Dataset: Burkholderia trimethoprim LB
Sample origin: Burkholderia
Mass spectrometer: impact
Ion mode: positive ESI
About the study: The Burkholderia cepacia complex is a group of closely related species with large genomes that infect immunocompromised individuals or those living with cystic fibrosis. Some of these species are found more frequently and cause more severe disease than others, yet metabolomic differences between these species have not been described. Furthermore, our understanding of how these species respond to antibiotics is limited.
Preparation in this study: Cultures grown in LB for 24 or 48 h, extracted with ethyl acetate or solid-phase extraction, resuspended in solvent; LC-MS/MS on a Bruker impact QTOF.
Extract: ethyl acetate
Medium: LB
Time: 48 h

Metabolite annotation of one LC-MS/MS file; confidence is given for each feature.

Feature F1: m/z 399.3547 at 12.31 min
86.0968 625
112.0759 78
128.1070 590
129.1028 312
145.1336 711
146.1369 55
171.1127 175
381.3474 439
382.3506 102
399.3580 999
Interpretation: C23H47N2O3+; most likely C23H46N2O3 as [M+H]+. No structure assigned. (p = 0.99).
Ranked candidates for C23H46N2O3 [M+H]+: CCCCCCCCCCCCCCC(O)C(=O)NCCCCCNC(C)=O (in silico): 11% | CCCCCCCCCCCCCC(O)CC(=O)NCCCCCNC(C)=O (in silico): 7% | other: 82%
Assigned peaks: 86.0968 C5H12N+ | 112.0759 C6H10NO+ | 128.1070 C7H14NO+ | 129.1028 C6H13N2O+ | 145.1336 C7H17N2O+ | 171.1127 C8H15N2O2+ | 381.3474 C23H45N2O2+ loss of H2O | 399.3580 C23H47N2O3+ precursor

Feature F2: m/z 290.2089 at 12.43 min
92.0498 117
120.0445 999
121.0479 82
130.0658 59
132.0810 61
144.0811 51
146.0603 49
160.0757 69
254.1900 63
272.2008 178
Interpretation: C18H28NO2+; most likely C18H27NO2 as [M+H]+. No structure assigned. (p = 0.82).
Assigned peaks: 92.0498 C6H6N+ | 120.0445 C7H6NO+ | 130.0658 C9H8N+ | 132.0810 C9H10N+ | 144.0811 C10H10N+ | 146.0603 C9H8NO+ | 160.0757 C10H10NO+ | 254.1900 C18H24N+ loss of 2 H2O | 272.2008 C18H26NO+ loss of H2O

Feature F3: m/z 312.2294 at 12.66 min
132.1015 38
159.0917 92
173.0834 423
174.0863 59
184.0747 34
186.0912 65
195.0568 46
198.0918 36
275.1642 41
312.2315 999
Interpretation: C21H30NO+; most likely C21H29NO as [M+H]+. No structure assigned. Likely class: Quinolines and derivatives. (p = 0.98).
Ranked candidates for C21H29NO [M+H]+: CCCCCCCCC=CCc1[nH]c2ccccc2c(=O)c1C: 28% | 1-methyl-2-[(E)-undec-2-enyl]quinolin-4-one, CCCCCCCCC=CCc1cc(=O)c2ccccc2n1C: 24% | other: 48%
Assigned peaks: 173.0834 C11H11NO+• | 184.0747 C12H10NO+ | 186.0912 C12H12NO+ | 198.0918 C13H12NO+ | 312.2315 C21H30NO+ precursor

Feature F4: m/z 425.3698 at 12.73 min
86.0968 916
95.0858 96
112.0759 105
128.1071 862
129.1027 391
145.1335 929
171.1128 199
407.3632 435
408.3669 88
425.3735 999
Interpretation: C25H49N2O3+; most likely C25H48N2O3 as [M+H]+. No structure assigned. (p = 0.88).
Assigned peaks: 86.0968 C5H12N+ | 95.0858 C7H11+ | 112.0759 C6H10NO+ | 128.1071 C7H14NO+ | 129.1027 C6H13N2O+ | 145.1335 C7H17N2O+ | 171.1128 C8H15N2O2+ | 407.3632 C25H47N2O2+ loss of H2O | 425.3735 C25H49N2O3+ precursor

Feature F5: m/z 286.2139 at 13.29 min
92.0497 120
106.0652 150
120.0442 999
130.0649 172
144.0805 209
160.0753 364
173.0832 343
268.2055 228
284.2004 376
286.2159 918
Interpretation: The ion is C19H28NO+. (p = 1.00).
Assigned peaks: 92.0497 C6H6N+ | 106.0652 C7H8N+ | 120.0442 C7H6NO+ | 130.0649 C9H8N+ | 144.0805 C10H10N+ | 160.0753 C10H10NO+ | 173.0832 C11H11NO+• | 268.2055 C19H26N+ loss of H2O | 286.2159 C19H28NO+ precursor

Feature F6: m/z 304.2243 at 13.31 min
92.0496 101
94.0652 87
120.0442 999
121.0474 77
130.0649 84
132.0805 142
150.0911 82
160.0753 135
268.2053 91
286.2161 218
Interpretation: The ion is C19H30NO2+. Likely class: Organooxygen compounds. (p = 1.00).
Assigned peaks: 92.0496 C6H6N+ | 94.0652 C6H8N+ | 120.0442 C7H6NO+ | 130.0649 C9H8N+ | 132.0805 C9H10N+ | 150.0911 C9H12NO+ | 160.0753 C10H10NO+ | 268.2053 C19H26N+ loss of 2 H2O | 286.2161 C19H28NO+ loss of H2O

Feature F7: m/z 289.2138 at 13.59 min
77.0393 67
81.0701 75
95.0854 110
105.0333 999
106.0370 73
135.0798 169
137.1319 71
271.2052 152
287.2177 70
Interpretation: C19H29O2+; most likely C19H28O2 as [M+H]+. No structure assigned. (p = 0.96).
Ranked candidates for C19H28O2 [M+H]+: 2-methyl-1-phenyldodecane-1,3-dione, CCCCCCCCCC(=O)C(C)C(=O)c1ccccc1: 10% | other: 90%
Assigned peaks: 77.0393 C6H5+ | 81.0701 C6H9+ | 95.0854 C7H11+ | 105.0333 C7H5O+ | 135.0798 C9H11O+ | 137.1319 C10H17+ | 271.2052 C19H27O+ loss of H2O

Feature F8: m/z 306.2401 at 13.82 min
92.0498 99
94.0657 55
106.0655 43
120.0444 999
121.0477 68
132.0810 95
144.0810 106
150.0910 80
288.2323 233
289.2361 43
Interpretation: The ion is C19H32NO2+. (p = 1.00).
Assigned peaks: 92.0498 C6H6N+ | 94.0657 C6H8N+ | 106.0655 C7H8N+ | 120.0444 C7H6NO+ | 132.0810 C9H10N+ | 144.0810 C10H10N+ | 150.0910 C9H12NO+ | 288.2323 C19H30NO+ loss of H2O

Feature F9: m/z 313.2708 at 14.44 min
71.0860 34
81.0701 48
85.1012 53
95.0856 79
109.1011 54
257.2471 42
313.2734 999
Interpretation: The ion is C19H37O3+. Likely class: Glycerolipids. (p = 1.00).
Assigned peaks: 71.0860 C5H11+ | 81.0701 C6H9+ | 85.1012 C6H13+ | 95.0856 C7H11+ | 109.1011 C8H13+ | 257.2471 C16H33O2+ loss of C3H4O | 313.2734 C19H37O3+ precursor

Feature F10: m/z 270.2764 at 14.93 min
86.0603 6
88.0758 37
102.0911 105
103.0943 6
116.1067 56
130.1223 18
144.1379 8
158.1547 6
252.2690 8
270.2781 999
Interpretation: C17H36NO+; most likely C17H35NO as [M+H]+. No structure assigned. Likely class: Fatty Acyls. (p = 0.98).
Assigned peaks: 86.0603 C4H8NO+ | 88.0758 C4H10NO+ | 102.0911 C5H12NO+ | 116.1067 C6H14NO+ | 130.1223 C7H16NO+ | 144.1379 C8H18NO+ | 252.2690 C17H34N+ loss of H2O | 270.2781 C17H36NO+ precursor

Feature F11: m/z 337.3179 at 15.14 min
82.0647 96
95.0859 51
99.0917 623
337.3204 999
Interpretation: The ion is C21H41N2O+. (p = 1.00).
Assigned peaks: 82.0647 C5H8N+ | 95.0859 C7H11+ | 99.0917 C5H11N2+ | 337.3204 C21H41N2O+ precursor

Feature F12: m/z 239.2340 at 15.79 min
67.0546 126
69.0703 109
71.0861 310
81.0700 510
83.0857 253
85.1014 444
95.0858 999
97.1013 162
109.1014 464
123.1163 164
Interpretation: The ion is C16H31O+. May be an in-source fragment. (p = 1.00).
Assigned peaks: 67.0546 C5H7+ | 69.0703 C5H9+ | 71.0861 C5H11+ | 81.0700 C6H9+ | 83.0857 C6H11+ | 85.1014 C6H13+ | 95.0858 C7H11+ | 97.1013 C7H13+ | 109.1014 C8H13+ | 123.1163 C9H15+

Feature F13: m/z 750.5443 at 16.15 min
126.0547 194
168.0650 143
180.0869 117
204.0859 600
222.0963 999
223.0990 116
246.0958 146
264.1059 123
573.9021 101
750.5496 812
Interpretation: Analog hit: Bacteriohopanetetrol carbapseudopentose ether | CC(CCC(O)C(O)C(O)COC1C(N)C(O)C(O)C1(O)CO)C1CCC2(C)C1CCC1(C)C2CCC2C3(C)CCCC(C)(C)C3CCC21C | [M+H]+ | delta +42.0106 | +C2H2O. 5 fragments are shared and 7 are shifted. Ion C43H76NO9+, neutral C43H75NO9. Treat the relationship as a lead only.
Assigned peaks: 126.0547 C6H8NO2+ | 180.0869 C6H14NO5+ | 204.0859 C8H14NO5+ | 222.0963 C8H16NO6+ | 750.5496 C43H76NO9+ precursor

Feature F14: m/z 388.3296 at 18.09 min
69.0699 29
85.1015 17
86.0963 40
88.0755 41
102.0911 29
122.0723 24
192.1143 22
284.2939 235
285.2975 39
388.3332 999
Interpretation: The ion is C23H47ClNO+. Likely class: Fatty Acyls. (p = 0.98).
Assigned peaks: 69.0699 C5H9+ | 85.1015 C6H13+ | 86.0963 C5H12N+ | 88.0755 C4H10NO+ | 102.0911 C5H12NO+ | 122.0723 C5H13ClN+ | 192.1143 C9H19ClNO+ | 284.2939 C18H38NO+ | 388.3332 C23H47ClNO+ precursor

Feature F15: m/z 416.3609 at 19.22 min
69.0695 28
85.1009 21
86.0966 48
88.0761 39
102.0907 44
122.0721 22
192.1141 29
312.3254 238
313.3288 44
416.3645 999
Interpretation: C25H51ClNO+; most likely C25H50ClNO as [M+H]+. No structure assigned. Likely class: Fatty Acyls. (p = 0.97).
Ranked candidates for C25H50ClNO [M+H]+: CCCCCCCCCCCCCCCCCCCC(=O)NCCCCCCl (in silico): 21% | other: 79%
Assigned peaks: 69.0695 C5H9+ | 85.1009 C6H13+ | 86.0966 C5H12N+ | 88.0761 C4H10NO+ | 102.0907 C5H12NO+ | 122.0721 C5H13ClN+ | 192.1141 C9H19ClNO+ | 312.3254 C20H42NO+ | 416.3645 C25H51ClNO+ precursor

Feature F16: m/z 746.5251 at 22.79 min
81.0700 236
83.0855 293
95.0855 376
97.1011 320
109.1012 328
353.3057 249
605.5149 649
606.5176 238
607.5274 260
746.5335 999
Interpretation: C40H77NO9P+; most likely C40H76NO9P as [M+H]+. No structure assigned. Likely class: Glycerophospholipids. (p = 0.76).
Assigned peaks: 81.0700 C6H9+ | 83.0855 C6H11+ | 95.0855 C7H11+ | 97.1011 C7H13+ | 109.1012 C8H13+ | 353.3057 C22H41O3+ | 605.5149 C38H69O5+ | 607.5274 C38H71O5+ | 746.5335 C40H77NO9P+ precursor
